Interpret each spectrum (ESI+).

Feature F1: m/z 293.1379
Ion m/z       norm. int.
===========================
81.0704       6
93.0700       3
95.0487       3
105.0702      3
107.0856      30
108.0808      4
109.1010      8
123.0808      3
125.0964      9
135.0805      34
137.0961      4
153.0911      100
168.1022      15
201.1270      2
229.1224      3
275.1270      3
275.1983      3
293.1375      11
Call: The ion is C16H21O5+. tR 3.6 min.
Annotated peaks: m/z 81.0704 C6H9+; m/z 107.0856 C8H11+; m/z 109.1010 C8H13+; m/z 125.0964 C8H13O+; m/z 135.0805 C9H11O+; m/z 153.0911 C9H13O2+; m/z 293.1375 precursor

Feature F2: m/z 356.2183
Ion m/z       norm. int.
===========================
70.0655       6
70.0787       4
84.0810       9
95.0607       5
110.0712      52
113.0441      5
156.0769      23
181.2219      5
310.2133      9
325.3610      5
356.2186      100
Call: Likely formula C17H29N3O5 ([M+H]+, ion C17H30N3O5+). Likely class: Carboxylic acids and derivatives. tR 2.0 min.
Annotated peaks: m/z 70.0655 C4H8N+; m/z 84.0810 C5H10N+; m/z 95.0607 C5H7N2+; m/z 110.0712 C5H8N3+; m/z 156.0769 C6H10N3O2+; m/z 310.2133 C16H28N3O3+ (loss of CH2O2); m/z 356.2186 precursor

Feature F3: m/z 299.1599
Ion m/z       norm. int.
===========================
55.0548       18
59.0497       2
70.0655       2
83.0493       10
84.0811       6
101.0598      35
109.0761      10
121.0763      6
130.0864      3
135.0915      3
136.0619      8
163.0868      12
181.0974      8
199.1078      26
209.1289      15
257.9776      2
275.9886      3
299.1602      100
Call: Formula C14H22N2O5 ([M+H]+), rings plus double bonds: 5. No structure assigned. tR 0.3 min.
Annotated peaks: m/z 55.0548 C4H7+; m/z 59.0497 C3H7O+; m/z 70.0655 C4H8N+; m/z 83.0493 C5H7O+; m/z 84.0811 C5H10N+; m/z 101.0598 C5H9O2+; m/z 109.0761 C6H9N2+; m/z 121.0763 C7H9N2+; m/z 130.0864 C6H12NO2+; m/z 135.0915 C8H11N2+; m/z 163.0868 C9H11N2O+; m/z 181.0974 C9H13N2O2+; m/z 199.1078 C9H15N2O3+; m/z 209.1289 C11H17N2O2+ (loss of C3H6O3); m/z 299.1602 precursor

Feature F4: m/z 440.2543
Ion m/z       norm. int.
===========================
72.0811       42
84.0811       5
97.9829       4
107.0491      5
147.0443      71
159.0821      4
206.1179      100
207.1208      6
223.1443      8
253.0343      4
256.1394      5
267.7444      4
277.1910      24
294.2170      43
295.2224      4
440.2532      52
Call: Level 3: related to the [M+H]+ ion of Dicoumaroyl Spermidine, O=C(C=Cc1ccc(O)cc1)NCCCCNCCCNC(=O)C=Cc1ccc(O)cc1, with +H2 (+2.0157 Da). That gives C25H33N3O4 ([M+H]+). The scaffold is a hypothesis. tR 2.9 min.
Annotated peaks: m/z 72.0811 C4H10N+; m/z 147.0443 C9H7O2+; m/z 206.1179 C12H16NO2+; m/z 223.1443 C12H19N2O2+; m/z 277.1910 C16H25N2O2+; m/z 294.2170 C16H28N3O2+; m/z 440.2532 precursor

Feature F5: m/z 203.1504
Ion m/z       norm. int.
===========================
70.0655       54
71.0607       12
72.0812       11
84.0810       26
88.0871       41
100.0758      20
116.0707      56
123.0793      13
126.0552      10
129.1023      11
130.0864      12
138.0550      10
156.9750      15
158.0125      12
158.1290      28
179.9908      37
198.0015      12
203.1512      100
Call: Likely formula C8H18N4O2 ([M+H]+, ion C8H19N4O2+). tR 0.3 min.
Annotated peaks: m/z 70.0655 C4H8N+; m/z 71.0607 C3H7N2+; m/z 72.0812 C4H10N+; m/z 84.0810 C5H10N+; m/z 88.0871 C3H10N3+; m/z 100.0758 C5H10NO+; m/z 116.0707 C5H10NO2+ (loss of C3H9N3); m/z 123.0793 C6H9N3+•; m/z 129.1023 C6H13N2O+ (loss of C2H6N2O); m/z 130.0864 C6H12NO2+ (loss of C2H7N3); m/z 158.1290 C7H16N3O+ (loss of CH3NO); m/z 203.1512 precursor
Possible structures for C8H18N4O2 [M+H]+ (probability): Symmetric dimethylarginine, CN=C(NC)NCCCC(N)C(=O)O (0.10); none of these (0.90)

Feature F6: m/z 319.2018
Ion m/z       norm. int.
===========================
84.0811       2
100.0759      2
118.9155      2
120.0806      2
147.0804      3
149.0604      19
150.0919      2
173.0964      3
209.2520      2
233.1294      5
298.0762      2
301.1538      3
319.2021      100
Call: The ion is C18H27N2O3+. tR 2.6 min.
Annotated peaks: m/z 84.0811 C5H10N+; m/z 100.0759 C5H10NO+; m/z 120.0806 C8H10N+; m/z 147.0804 C10H11O+; m/z 149.0604 C9H9O2+; m/z 150.0919 C9H12NO+; m/z 173.0964 C12H13O+; m/z 233.1294 C13H17N2O2+ (loss of C5H10O); m/z 319.2021 precursor

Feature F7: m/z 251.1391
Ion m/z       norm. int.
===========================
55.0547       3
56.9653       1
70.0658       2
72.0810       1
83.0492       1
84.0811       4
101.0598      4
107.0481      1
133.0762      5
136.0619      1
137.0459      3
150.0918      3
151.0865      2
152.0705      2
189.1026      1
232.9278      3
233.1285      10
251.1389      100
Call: The ion is C13H19N2O3+. tR 0.5 min.
Annotated peaks: m/z 55.0547 C4H7+; m/z 70.0658 C4H8N+; m/z 72.0810 C4H10N+; m/z 83.0492 C5H7O+; m/z 84.0811 C5H10N+; m/z 101.0598 C5H9O2+; m/z 133.0762 C8H9N2+; m/z 150.0918 C9H12NO+; m/z 151.0865 C8H11N2O+; m/z 152.0705 C8H10NO2+ (loss of C5H9NO); m/z 189.1026 C11H13N2O+ (loss of C2H6O2); m/z 233.1285 C13H17N2O2+ (loss of H2O); m/z 251.1389 precursor

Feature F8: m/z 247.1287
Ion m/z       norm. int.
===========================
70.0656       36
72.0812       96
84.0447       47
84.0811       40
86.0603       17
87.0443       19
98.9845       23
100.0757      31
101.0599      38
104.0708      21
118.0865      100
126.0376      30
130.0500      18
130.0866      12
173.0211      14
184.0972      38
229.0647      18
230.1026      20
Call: Likely formula C10H18N2O5 ([M+H]+, ion C10H19N2O5+). tR 0.5 min.
Annotated peaks: m/z 70.0656 C4H8N+; m/z 72.0812 C4H10N+; m/z 84.0447 C4H6NO+; m/z 84.0811 C5H10N+; m/z 86.0603 C4H8NO+; m/z 87.0443 C4H7O2+; m/z 100.0757 C5H10NO+; m/z 101.0599 C5H9O2+; m/z 104.0708 C4H10NO2+; m/z 118.0865 C5H12NO2+; m/z 130.0500 C5H8NO3+; m/z 130.0866 C6H12NO2+; m/z 184.0972 C9H14NO3+ (loss of CH5NO2); m/z 230.1026 C10H16NO5+ (loss of NH3)
Possible structures for C10H18N2O5 [M+H]+ (probability): gamma-glutamylvaline, CC(C)C(NC(=O)CCC(N)C(=O)O)C(=O)O (0.24); 2-(5-aminopentanoylamino)pentanedioic acid, NCCCCC(=O)NC(CCC(=O)O)C(=O)O (0.04); 2-amino-5-[[(1S)-1-carboxybutyl]amino]-5-oxopentanoic acid, CCCC(NC(=O)CCC(N)C(=O)O)C(=O)O (0.03); none of these (0.69)

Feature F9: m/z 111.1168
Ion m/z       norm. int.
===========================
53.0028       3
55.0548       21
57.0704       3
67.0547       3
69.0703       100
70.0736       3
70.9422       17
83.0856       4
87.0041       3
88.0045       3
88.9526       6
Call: The ion is C8H15+. tR 2.2 min.
Annotated peaks: m/z 55.0548 C4H7+ (loss of C4H8); m/z 69.0703 C5H9+ (loss of C3H6)

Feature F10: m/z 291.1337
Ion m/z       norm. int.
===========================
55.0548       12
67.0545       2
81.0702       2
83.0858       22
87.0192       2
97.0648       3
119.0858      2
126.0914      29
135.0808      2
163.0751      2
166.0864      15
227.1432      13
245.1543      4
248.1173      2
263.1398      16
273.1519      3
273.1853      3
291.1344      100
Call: The ion is C15H19N2O4+. tR 3.3 min.
Annotated peaks: m/z 55.0548 C4H7+; m/z 67.0545 C5H7+; m/z 81.0702 C6H9+; m/z 83.0858 C6H11+; m/z 87.0192 C2H3N2O2+; m/z 97.0648 C6H9O+; m/z 119.0858 C9H11+; m/z 126.0914 C7H12NO+; m/z 135.0808 C9H11O+; m/z 163.0751 C10H11O2+; m/z 166.0864 C9H12NO2+; m/z 263.1398 C14H19N2O3+ (loss of CO); m/z 291.1344 precursor

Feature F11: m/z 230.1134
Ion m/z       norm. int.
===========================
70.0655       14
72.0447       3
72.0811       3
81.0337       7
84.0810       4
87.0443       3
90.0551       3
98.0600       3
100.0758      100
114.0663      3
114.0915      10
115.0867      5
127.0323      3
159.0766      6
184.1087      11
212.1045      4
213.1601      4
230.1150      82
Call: The ion is C9H16N3O4+. tR 0.4 min.
Annotated peaks: m/z 70.0655 C4H8N+; m/z 81.0337 C5H5O+; m/z 100.0758 C5H10NO+; m/z 114.0915 C6H12NO+; m/z 115.0867 C5H11N2O+; m/z 159.0766 C6H11N2O3+ (loss of C3H5NO); m/z 184.1087 C8H14N3O2+ (loss of CH2O2); m/z 230.1150 precursor

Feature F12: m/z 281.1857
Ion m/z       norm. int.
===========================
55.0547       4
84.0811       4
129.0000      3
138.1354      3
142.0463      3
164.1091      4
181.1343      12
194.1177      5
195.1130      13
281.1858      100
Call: The ion is C15H25N2O3+. tR 2.0 min.
Annotated peaks: m/z 55.0547 C4H7+; m/z 84.0811 C5H10N+; m/z 181.1343 C10H17N2O+; m/z 194.1177 C11H16NO2+ (loss of C4H9NO); m/z 195.1130 C10H15N2O2+ (loss of C5H10O); m/z 281.1858 precursor

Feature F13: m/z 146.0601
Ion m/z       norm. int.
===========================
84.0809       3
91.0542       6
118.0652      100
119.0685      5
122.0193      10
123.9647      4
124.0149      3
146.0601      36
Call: The ion is C9H8NO+. Likely class: Indoles and derivatives. tR 3.0 min.
Annotated peaks: m/z 91.0542 C7H7+ (loss of C2HNO); m/z 118.0652 C8H8N+ (loss of CO); m/z 146.0601 precursor

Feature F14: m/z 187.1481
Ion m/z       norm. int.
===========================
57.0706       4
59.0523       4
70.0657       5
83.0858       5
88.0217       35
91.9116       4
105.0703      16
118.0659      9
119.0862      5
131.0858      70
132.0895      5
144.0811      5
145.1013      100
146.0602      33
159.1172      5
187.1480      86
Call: The ion is C14H19+. tR 3.0 min.
Annotated peaks: m/z 57.0706 C4H9+; m/z 83.0858 C6H11+; m/z 105.0703 C8H9+ (loss of C6H10); m/z 119.0862 C9H11+ (loss of C5H8); m/z 131.0858 C10H11+ (loss of C4H8); m/z 145.1013 C11H13+ (loss of C3H6); m/z 159.1172 C12H15+ (loss of C2H4); m/z 187.1480 precursor

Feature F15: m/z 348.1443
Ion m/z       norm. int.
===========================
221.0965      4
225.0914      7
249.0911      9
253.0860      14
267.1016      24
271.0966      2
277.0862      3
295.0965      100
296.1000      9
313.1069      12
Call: The ion is C18H22NO6+. tR 3.4 min.
Annotated peaks: m/z 225.0914 C15H13O2+; m/z 249.0911 C17H13O2+ (loss of CH9NO4); m/z 253.0860 C16H13O3+ (loss of C2H9NO3); m/z 267.1016 C17H15O3+ (loss of CH7NO3); m/z 295.0965 C18H15O4+ (loss of 2 H2O + NH3); m/z 313.1069 C18H17O5+ (loss of H2O + NH3)

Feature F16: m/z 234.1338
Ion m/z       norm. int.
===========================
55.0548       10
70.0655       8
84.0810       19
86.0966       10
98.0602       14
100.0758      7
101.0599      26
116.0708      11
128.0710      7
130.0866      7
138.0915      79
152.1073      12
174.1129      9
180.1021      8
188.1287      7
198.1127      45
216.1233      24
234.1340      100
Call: Likely formula C10H19NO5 ([M+H]+, ion C10H20NO5+). tR 0.3 min.
Annotated peaks: m/z 55.0548 C4H7+; m/z 70.0655 C4H8N+; m/z 84.0810 C5H10N+; m/z 86.0966 C5H12N+; m/z 98.0602 C5H8NO+; m/z 100.0758 C5H10NO+; m/z 101.0599 C5H9O2+; m/z 116.0708 C5H10NO2+; m/z 128.0710 C6H10NO2+; m/z 130.0866 C6H12NO2+; m/z 138.0915 C8H12NO+ (loss of C2H8O4); m/z 152.1073 C9H14NO+ (loss of CH6O4); m/z 174.1129 C8H16NO3+ (loss of C2H4O2); m/z 180.1021 C10H14NO2+ (loss of 3 H2O); m/z 188.1287 C9H18NO3+ (loss of CH2O2); m/z 198.1127 C10H16NO3+ (loss of 2 H2O); m/z 216.1233 C10H18NO4+ (loss of H2O); m/z 234.1340 precursor

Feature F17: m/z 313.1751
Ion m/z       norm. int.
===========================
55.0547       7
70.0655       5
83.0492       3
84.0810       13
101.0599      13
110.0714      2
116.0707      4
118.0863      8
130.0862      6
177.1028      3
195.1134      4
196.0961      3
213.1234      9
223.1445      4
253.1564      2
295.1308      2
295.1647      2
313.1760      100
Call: Best ion formula, uncertain: C15H25N2O5+. tR 0.4 min.
Annotated peaks: m/z 55.0547 C4H7+; m/z 70.0655 C4H8N+; m/z 83.0492 C5H7O+; m/z 84.0810 C5H10N+; m/z 101.0599 C5H9O2+; m/z 116.0707 C5H10NO2+; m/z 118.0863 C5H12NO2+; m/z 130.0862 C6H12NO2+; m/z 177.1028 C10H13N2O+; m/z 195.1134 C10H15N2O2+; m/z 196.0961 C10H14NO3+; m/z 213.1234 C10H17N2O3+; m/z 223.1445 C12H19N2O2+ (loss of C3H6O3); m/z 295.1647 C15H23N2O4+ (loss of H2O); m/z 313.1760 precursor

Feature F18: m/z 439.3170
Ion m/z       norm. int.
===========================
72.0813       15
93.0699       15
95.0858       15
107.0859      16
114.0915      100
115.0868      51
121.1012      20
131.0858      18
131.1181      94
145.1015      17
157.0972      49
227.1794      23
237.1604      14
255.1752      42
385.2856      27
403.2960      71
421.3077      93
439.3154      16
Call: Likely formula C24H42N2O5 ([M+H]+, ion C24H43N2O5+). tR 3.5 min.
Annotated peaks: m/z 72.0813 C4H10N+; m/z 93.0699 C7H9+; m/z 95.0858 C7H11+; m/z 107.0859 C8H11+; m/z 114.0915 C6H12NO+; m/z 115.0868 C5H11N2O+; m/z 121.1012 C9H13+; m/z 131.0858 C10H11+; m/z 131.1181 C6H15N2O+; m/z 145.1015 C11H13+; m/z 157.0972 C7H13N2O2+; m/z 227.1794 C17H23+; m/z 237.1604 C13H21N2O2+; m/z 385.2856 C24H37N2O2+ (loss of 3 H2O); m/z 403.2960 C24H39N2O3+ (loss of 2 H2O); m/z 421.3077 C24H41N2O4+ (loss of H2O); m/z 439.3154 precursor

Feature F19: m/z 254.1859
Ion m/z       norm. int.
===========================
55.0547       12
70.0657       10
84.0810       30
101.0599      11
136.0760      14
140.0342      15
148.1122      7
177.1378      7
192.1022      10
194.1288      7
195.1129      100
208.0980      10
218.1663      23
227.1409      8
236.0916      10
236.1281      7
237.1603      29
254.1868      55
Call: Best ion formula, uncertain: C13H24N3O2+. tR 0.7 min.
Annotated peaks: m/z 55.0547 C4H7+; m/z 70.0657 C4H8N+; m/z 84.0810 C5H10N+; m/z 101.0599 C5H9O2+; m/z 136.0760 C8H10NO+; m/z 148.1122 C10H14N+; m/z 177.1378 C11H17N2+ (loss of C2H7NO2); m/z 194.1288 C10H16N3O+ (loss of C3H8O); m/z 195.1129 C10H15N2O2+ (loss of C3H9N); m/z 218.1663 C13H20N3+ (loss of 2 H2O); m/z 237.1603 C13H21N2O2+ (loss of NH3); m/z 254.1868 precursor

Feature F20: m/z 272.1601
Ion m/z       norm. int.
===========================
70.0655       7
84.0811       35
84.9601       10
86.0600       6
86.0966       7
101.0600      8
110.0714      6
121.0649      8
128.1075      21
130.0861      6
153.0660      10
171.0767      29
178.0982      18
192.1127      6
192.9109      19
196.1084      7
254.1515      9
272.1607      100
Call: Best ion formula, uncertain: C12H22N3O4+. Another ion of the same compound would help confirm this. tR 0.6 min.
Annotated peaks: m/z 70.0655 C4H8N+; m/z 84.0811 C5H10N+; m/z 86.0600 C4H8NO+; m/z 86.0966 C5H12N+; m/z 101.0600 C5H9O2+; m/z 110.0714 C5H8N3+; m/z 121.0649 C8H9O+; m/z 128.1075 C7H14NO+; m/z 130.0861 C6H12NO2+; m/z 153.0660 C7H9N2O2+; m/z 171.0767 C7H11N2O3+; m/z 178.0982 C9H12N3O+ (loss of C3H10O3); m/z 192.1127 C10H14N3O+ (loss of C2H8O3); m/z 196.1084 C9H14N3O2+ (loss of C3H8O2); m/z 254.1515 C12H20N3O3+ (loss of H2O); m/z 272.1607 precursor

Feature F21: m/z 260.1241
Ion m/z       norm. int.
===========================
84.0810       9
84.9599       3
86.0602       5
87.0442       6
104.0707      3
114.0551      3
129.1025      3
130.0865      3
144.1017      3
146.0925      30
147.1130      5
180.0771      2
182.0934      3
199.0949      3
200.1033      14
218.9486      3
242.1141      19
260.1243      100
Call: The ion is C10H18N3O5+. tR 0.3 min.
Annotated peaks: m/z 84.0810 C5H10N+; m/z 86.0602 C4H8NO+; m/z 87.0442 C4H7O2+; m/z 104.0707 C4H10NO2+; m/z 114.0551 C5H8NO2+; m/z 129.1025 C6H13N2O+; m/z 130.0865 C6H12NO2+; m/z 144.1017 C7H14NO2+; m/z 146.0925 C5H12N3O2+; m/z 147.1130 C6H15N2O2+; m/z 180.0771 C8H10N3O2+ (loss of C2H8O3); m/z 182.0934 C8H12N3O2+ (loss of C2H6O3); m/z 199.0949 C8H13N3O3+•; m/z 200.1033 C8H14N3O3+ (loss of C2H4O2); m/z 242.1141 C10H16N3O4+ (loss of H2O); m/z 260.1243 precursor

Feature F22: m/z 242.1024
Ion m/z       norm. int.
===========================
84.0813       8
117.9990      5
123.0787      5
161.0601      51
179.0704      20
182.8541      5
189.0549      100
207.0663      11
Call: The ion is C11H16NO5+. tR 2.4 min.
Annotated peaks: m/z 161.0601 C10H9O2+ (loss of CH7NO3); m/z 179.0704 C10H11O3+ (loss of CH5NO2); m/z 189.0549 C11H9O3+ (loss of 2 H2O + NH3); m/z 207.0663 C11H11O4+ (loss of H2O + NH3)

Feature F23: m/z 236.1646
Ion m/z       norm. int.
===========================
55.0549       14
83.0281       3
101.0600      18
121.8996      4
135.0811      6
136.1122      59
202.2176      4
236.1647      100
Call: The ion is C14H22NO2+. tR 2.5 min.
Annotated peaks: m/z 55.0549 C4H7+; m/z 101.0600 C5H9O2+; m/z 135.0811 C9H11O+; m/z 136.1122 C9H14N+; m/z 236.1647 precursor

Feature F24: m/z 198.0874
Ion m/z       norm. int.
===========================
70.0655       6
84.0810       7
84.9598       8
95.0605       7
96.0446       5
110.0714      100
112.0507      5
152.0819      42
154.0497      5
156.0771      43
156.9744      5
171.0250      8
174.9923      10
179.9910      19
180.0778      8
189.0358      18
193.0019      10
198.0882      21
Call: Level 3: C8H11N3O3 | [M+H]+ | N-Acetylhistidine or isomer | CC(=O)NC(Cc1c[nH]cn1)C(=O)O. Belongs to Carboxylic acids and derivatives. tR 0.3 min.
Annotated peaks: m/z 95.0605 C5H7N2+; m/z 110.0714 C5H8N3+ (loss of C3H4O3); m/z 152.0819 C7H10N3O+ (loss of CH2O2); m/z 156.0771 C6H10N3O2+ (loss of C2H2O); m/z 180.0778 C8H10N3O2+ (loss of H2O); m/z 198.0882 precursor

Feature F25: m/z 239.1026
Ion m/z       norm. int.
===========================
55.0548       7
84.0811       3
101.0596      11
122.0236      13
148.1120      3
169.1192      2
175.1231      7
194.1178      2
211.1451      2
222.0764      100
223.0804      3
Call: The ion is C11H15N2O4+. tR 2.3 min.
Annotated peaks: m/z 55.0548 C4H7+; m/z 101.0596 C5H9O2+; m/z 122.0236 C6H4NO2+; m/z 222.0764 C11H12NO4+ (loss of NH3)

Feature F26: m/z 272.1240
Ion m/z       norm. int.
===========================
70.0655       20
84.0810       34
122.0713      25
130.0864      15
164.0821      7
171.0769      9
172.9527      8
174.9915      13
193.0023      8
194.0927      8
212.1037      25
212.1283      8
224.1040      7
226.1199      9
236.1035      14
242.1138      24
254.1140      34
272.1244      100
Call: The ion is C11H18N3O5+. tR 0.3 min.
Annotated peaks: m/z 70.0655 C4H8N+; m/z 84.0810 C5H10N+; m/z 122.0713 C6H8N3+; m/z 130.0864 C6H12NO2+; m/z 164.0821 C8H10N3O+; m/z 171.0769 C7H11N2O3+; m/z 194.0927 C9H12N3O2+ (loss of C2H6O3); m/z 212.1037 C9H14N3O3+ (loss of C2H4O2); m/z 224.1040 C10H14N3O3+ (loss of CH4O2); m/z 226.1199 C10H16N3O3+ (loss of CH2O2); m/z 236.1035 C11H14N3O3+ (loss of 2 H2O); m/z 242.1138 C10H16N3O4+ (loss of CH2O); m/z 254.1140 C11H16N3O4+ (loss of H2O); m/z 272.1244 precursor

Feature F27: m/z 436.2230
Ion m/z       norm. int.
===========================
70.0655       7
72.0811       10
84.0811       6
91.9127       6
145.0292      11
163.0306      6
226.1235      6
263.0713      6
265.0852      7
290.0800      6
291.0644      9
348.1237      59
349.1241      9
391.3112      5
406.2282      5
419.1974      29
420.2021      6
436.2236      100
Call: Likely formula C25H29N3O4 ([M+H]+, ion C25H30N3O4+). tR 3.0 min.
Annotated peaks: m/z 70.0655 C4H8N+; m/z 72.0811 C4H10N+; m/z 84.0811 C5H10N+; m/z 145.0292 C9H5O2+; m/z 226.1235 C15H16NO+; m/z 263.0713 C17H11O3+; m/z 265.0852 C17H13O3+; m/z 290.0800 C18H12NO3+; m/z 348.1237 C21H18NO4+ (loss of C4H12N2); m/z 419.1974 C25H27N2O4+ (loss of NH3); m/z 436.2236 precursor
Possible structures for C25H29N3O4 [M+H]+ (probability): Cadabicine, O=C1C=Cc2ccc(O)c(c2)Oc2ccc(cc2)C=CC(=O)NCCCNCCCCN1 (0.22); O=C1C=Cc2ccc(cc2)Oc2cc(ccc2O)C=CC(=O)NCCCNCCCCN1 (in silico) (0.06); none of these (0.72)

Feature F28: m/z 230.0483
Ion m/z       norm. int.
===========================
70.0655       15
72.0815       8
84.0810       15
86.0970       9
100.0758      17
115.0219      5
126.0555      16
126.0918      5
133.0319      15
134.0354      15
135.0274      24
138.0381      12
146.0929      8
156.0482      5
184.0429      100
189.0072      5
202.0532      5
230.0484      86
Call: Best ion formula, uncertain: C9H12NO4S+. tR 0.6 min.
Annotated peaks: m/z 70.0655 C4H8N+; m/z 84.0810 C5H10N+; m/z 100.0758 C5H10NO+; m/z 115.0219 C5H7OS+; m/z 126.0555 C6H8NO2+; m/z 126.0918 C7H12NO+; m/z 133.0319 C5H9O2S+ (loss of C4H3NO2); m/z 134.0354 C8H6O2+•; m/z 135.0274 C8H7S+ (loss of CH5NO4); m/z 138.0381 C7H8NS+ (loss of C2H4O4); m/z 156.0482 C7H10NOS+ (loss of C2H2O3); m/z 184.0429 C8H10NO2S+ (loss of CH2O2); m/z 202.0532 C8H12NO3S+ (loss of CO); m/z 230.0484 precursor

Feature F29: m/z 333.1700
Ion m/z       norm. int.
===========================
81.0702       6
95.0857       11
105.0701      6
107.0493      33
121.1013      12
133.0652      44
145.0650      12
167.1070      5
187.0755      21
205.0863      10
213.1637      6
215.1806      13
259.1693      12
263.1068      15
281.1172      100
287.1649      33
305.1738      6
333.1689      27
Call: Best ion formula, uncertain: C19H25O5+. tR 3.3 min.
Annotated peaks: m/z 81.0702 C6H9+; m/z 95.0857 C7H11+; m/z 105.0701 C8H9+; m/z 107.0493 C7H7O+; m/z 121.1013 C9H13+; m/z 133.0652 C9H9O+; m/z 145.0650 C10H9O+; m/z 167.1070 C10H15O2+; m/z 187.0755 C12H11O2+; m/z 205.0863 C12H13O3+; m/z 213.1637 C16H21+; m/z 215.1806 C16H23+; m/z 259.1693 C17H23O2+ (loss of C2H2O3); m/z 263.1068 C18H15O2+ (loss of CH10O3); m/z 281.1172 C18H17O3+ (loss of CH8O2); m/z 287.1649 C18H23O3+ (loss of CH2O2); m/z 305.1738 C18H25O4+ (loss of CO); m/z 333.1689 precursor

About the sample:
Organism or sample type: Rattus norvegicus
Instrument: Q Exactive
Study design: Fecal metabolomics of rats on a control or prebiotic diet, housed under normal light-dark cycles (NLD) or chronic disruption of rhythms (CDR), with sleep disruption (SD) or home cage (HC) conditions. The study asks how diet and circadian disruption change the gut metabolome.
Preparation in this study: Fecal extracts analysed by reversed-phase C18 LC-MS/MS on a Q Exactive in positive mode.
Sample: material: feces; treatment: control diet
Study: ONR Primary - Rat - fecal
Repository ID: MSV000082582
